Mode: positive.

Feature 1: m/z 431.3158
55.055:14[C4H7+] 67.055:13[C5H7+] 69.070:100[C5H9+] 81.070:30[C6H9+] 83.086:16[C6H11+] 93.070:10[C7H9+] 95.086:31[C7H11+] 97.101:20[C7H13+] 98.984:35 107.086:11[C8H11+] 109.101:19[C8H13+] 111.117:35[C8H15+] 123.117:12[C9H15+] 145.101:10[C11H13+] 147.117:8[C11H15+] 155.010:79 239.179:9[C18H23+ (C9H20O4 lost)] 267.175:11
Call: Composition C27H43O4+; not identified further. Confidence 1.00. Observed at 7.6 min.

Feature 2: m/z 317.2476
57.034:12[C3H5O+] 69.070:18[C5H9+] 75.044:12[C3H7O2+] 81.070:14[C6H9+] 83.086:13[C6H11+] 93.070:15[C7H9+] 95.086:15[C7H11+] 105.070:10[C8H9+] 109.101:11[C8H13+] 119.085:14[C9H11+ (C12H22O2 lost)] 121.101:14 131.085:11[C10H11+ (C11H22O2 lost)] 133.101:17[C10H13+ (C11H20O2 lost)] 145.101:12[C11H13+ (C10H20O2 lost)] 147.117:12[C11H15+ (C10H18O2 lost)] 161.132:15[C12H17+ (C9H16O2 lost)] 175.148:13[C13H19+ (C8H14O2 lost)] 317.248:100[precursor]
Call: Composition C21H33O2+; not identified further. Confidence 1.00. Observed at 7.7 min.
Chance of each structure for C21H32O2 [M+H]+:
pregnenolone, CC(=O)C1CCC2C3CC=C4CC(O)CCC4(C)C3CCC12C (0.12)
none of these (0.88)

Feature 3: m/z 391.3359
55.055:6[C4H7+] 69.070:17[C5H9+] 81.070:17[C6H9+] 83.086:7[C6H11+] 95.085:12[C7H11+] 97.101:6[C7H13+] 107.085:6[C8H11+] 109.101:9[C8H13+] 123.117:8[C9H15+] 137.132:6[C10H17+] 155.085:8[C12H11+] 157.101:98[C12H13+] 159.117:40[C12H15+] 171.117:6[C13H15+] 183.117:6[C14H15+] 197.132:6[C15H17+ (C14H26 lost)] 211.148:5[C16H19+ (C13H24 lost)] 391.336:100[precursor]
Call: Composition C29H43+; not identified further. Another ion of the same compound would help confirm this. Confidence 0.92. Observed at 7.7 min.

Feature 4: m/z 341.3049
55.055:23[C4H7+] 57.070:31[C4H9+] 67.054:29[C5H7+] 69.070:42[C5H9+] 71.086:15[C5H11+] 75.044:20[C3H7O2+] 81.070:89[C6H9+] 83.086:56[C6H11+] 85.101:12[C6H13+] 95.085:100[C7H11+] 97.101:88[C7H13+] 107.085:11[C8H11+] 109.101:58[C8H13+] 111.117:29[C8H15+] 123.117:36[C9H15+] 137.132:16[C10H17+] 257.104:39 267.268:40[C18H35O+ (C3H6O2 lost)]
Call: Composition C21H41O3+; not identified further. Confidence 1.00. Observed at 7.8 min.

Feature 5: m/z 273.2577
57.070:15[C4H9+] 67.055:5[C5H7+] 71.086:9[C5H11+] 81.070:10[C6H9+ (C14H24 lost)] 85.101:8[C6H13+ (C14H20 lost)] 91.054:16[C7H7+ (C13H26 lost)] 93.070:7[C7H9+ (C13H24 lost)] 95.085:10[C7H11+ (C13H22 lost)] 105.070:48[C8H9+ (C12H24 lost)] 107.085:5[C8H11+ (C12H22 lost)] 109.101:4[C8H13+ (C12H20 lost)] 119.085:21[C9H11+ (C11H22 lost)] 121.101:4 133.101:70[C10H13+ (C10H20 lost)] 135.117:5[C10H15+ (C10H18 lost)] 147.117:67[C11H15+ (C9H18 lost)] 161.132:9[C12H17+ (C8H16 lost)] 273.257:100[precursor]
Call: Composition C20H33+; not identified further. Confidence 1.00. Observed at 7.6 min.

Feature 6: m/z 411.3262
57.070:17[C4H9+] 69.070:100[C5H9+] 81.070:10[C6H9+] 83.086:25[C6H11+] 95.085:12[C7H11+] 99.080:20[C6H11O+] 107.086:8[C8H11+] 109.101:11[C8H13+] 125.133:8[C9H17+] 145.101:7[C11H13+] 157.101:7[C12H13+] 173.096:7[C12H13O+] 175.112:8[C12H15O+] 211.148:9[C16H19+] 227.143:13[C16H19O+ (C12H24O lost)] 269.191:10[C19H25O+ (C9H18O lost)] 393.320:12 411.327:61[precursor]
Call: Composition C28H43O2+; not identified further. Likely class: Steroids and steroid derivatives. Confidence 1.00. Observed at 7.5 min.

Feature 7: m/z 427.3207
57.070:6[C4H9+] 69.070:27[C5H9+] 79.054:3 81.070:100[C6H9+] 83.086:8[C6H11+] 93.070:4 95.086:6[C7H11+] 107.086:7[C8H11+] 109.101:7[C8H13+] 119.086:3 121.101:3 125.132:3 159.117:3 285.185:7[C19H25O2+ (C9H18O lost)] 409.309:10[C28H41O2+ (H2O lost)] 427.321:12[precursor]
Call: Composition C28H43O3+; not identified further. Likely class: Steroids and steroid derivatives. Confidence 1.00. Observed at 7.8 min.
Chance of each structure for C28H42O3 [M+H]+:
5,8-Epidioxyergosta-6,9(11),22-trien-3-ol, CC(C)C(C)C=CC(C)C1CCC2C34C=CC5(CC(O)CCC5(C)C3=CCC12C)OO4 (0.16)
none of these (0.84)

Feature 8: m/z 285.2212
55.055:8[C4H7+] 69.070:100[C5H9+] 81.070:7[C6H9+] 95.085:5[C7H11+ (C13H18O lost)] 107.086:3 111.117:35[C8H15+ (C12H14O lost)] 131.085:3 145.065:6[C10H9O+ (C10H20 lost)] 145.101:6[C11H13+ (C9H16O lost)] 147.080:6[C10H11O+ (C10H18 lost)] 159.117:3 173.096:7[C12H13O+ (C8H16 lost)] 239.180:5[C18H23+ (C2H6O lost)] 267.174:5 285.221:14[precursor]
Call: Composition C20H29O+; not identified further. Confidence 0.99. Observed at 7.7 min.

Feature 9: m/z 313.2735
55.055:7[C4H7+] 57.034:24[C3H5O+] 57.070:71[C4H9+] 67.055:11[C5H7+] 69.070:14[C5H9+] 71.086:55[C5H11+] 81.070:21[C6H9+] 83.086:19[C6H11+] 85.101:36[C6H13+] 89.060:4 95.086:34[C7H11+] 97.101:9[C7H13+] 103.075:4[C5H11O2+] 109.101:18[C8H13+] 123.117:8[C9H15+ (C10H22O3 lost)] 239.237:5[C16H31O+ (C3H6O2 lost)] 257.247:9[C16H33O2+ (C3H4O lost)] 313.274:100[precursor]
Call: Composition C19H37O3+; not identified further. Likely class: Glycerolipids. Confidence 1.00. Observed at 7.7 min.

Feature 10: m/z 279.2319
55.055:6[C4H7+] 67.055:78[C5H7+] 69.070:9[C5H9+] 79.054:5[C6H7+] 81.070:100[C6H9+ (C12H22O2 lost)] 83.086:7[C6H11+ (C12H20O2 lost)] 93.070:7[C7H9+ (C11H22O2 lost)] 95.085:95[C7H11+ (C11H20O2 lost)] 107.085:7[C8H11+ (C10H20O2 lost)] 109.101:70[C8H13+ (C10H18O2 lost)] 121.101:7 123.117:47[C9H15+ (C9H16O2 lost)] 135.117:6[C10H15+ (C8H16O2 lost)] 137.132:15[C10H17+ (C8H14O2 lost)] 149.133:5[C11H17+ (C7H14O2 lost)] 173.133:6 261.221:5[C18H29O+ (H2O lost)] 279.232:51[precursor]
Call: Composition C18H31O2+; not identified further. Likely class: Fatty Acyls. Confidence 1.00. Observed at 7.5 min.

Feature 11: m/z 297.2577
81.070:10[C6H9+] 93.070:9[C7H9+] 95.086:11[C7H11+] 121.101:13 131.085:8[C10H11+ (C12H22 lost)] 133.101:8[C10H13+ (C12H20 lost)] 135.117:9[C10H15+ (C12H18 lost)] 145.101:10[C11H13+ (C11H20 lost)] 161.133:10[C12H17+ (C10H16 lost)] 173.132:13[C13H17+ (C9H16 lost)] 175.148:11[C13H19+ (C9H14 lost)] 185.132:9[C14H17+ (C8H16 lost)] 187.148:12[C14H19+ (C8H14 lost)] 201.163:12[C15H21+ (C7H12 lost)] 215.180:12[C16H23+ (C6H10 lost)] 227.179:10[C17H23+ (C5H10 lost)] 256.263:9 297.257:100[precursor]
Call: Composition C22H33+; not identified further. Confidence 0.92. Observed at 7.6 min.

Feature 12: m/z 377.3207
57.070:6[C4H9+] 69.070:33[C5H9+] 81.070:7[C6H9+] 83.086:10[C6H11+] 93.070:4[C7H9+] 95.085:4[C7H11+] 107.086:6[C8H11+] 149.132:6[C11H17+] 157.101:41[C12H13+] 159.117:34[C12H15+] 171.117:10[C13H15+] 179.143:7 183.117:3[C14H15+ (C14H26 lost)] 197.132:5[C15H17+ (C13H24 lost)] 251.179:5[C19H23+ (C9H18 lost)] 253.195:6[C19H25+ (C9H16 lost)] 293.226:4[C22H29+ (C6H12 lost)] 377.320:100[precursor]
Call: Composition C28H41+; not identified further. Confidence 0.99. Observed at 7.6 min.
Chance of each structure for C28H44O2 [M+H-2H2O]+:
CC1=C(C=CC2=CCCC3(C)C2CCC3C(C)C=CC(C)C(C)C)CC(O)CC1O (0.06)
CC(C)C(C)C=CC(C)C1CCC2C3=C(CCC21C)C1(C)CCC(O)CC1(O)C=C3 (in silico) (0.05)
none of these (0.89)

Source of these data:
Source given for the study: environmental samples
Acquired on: Q Exactive
Method: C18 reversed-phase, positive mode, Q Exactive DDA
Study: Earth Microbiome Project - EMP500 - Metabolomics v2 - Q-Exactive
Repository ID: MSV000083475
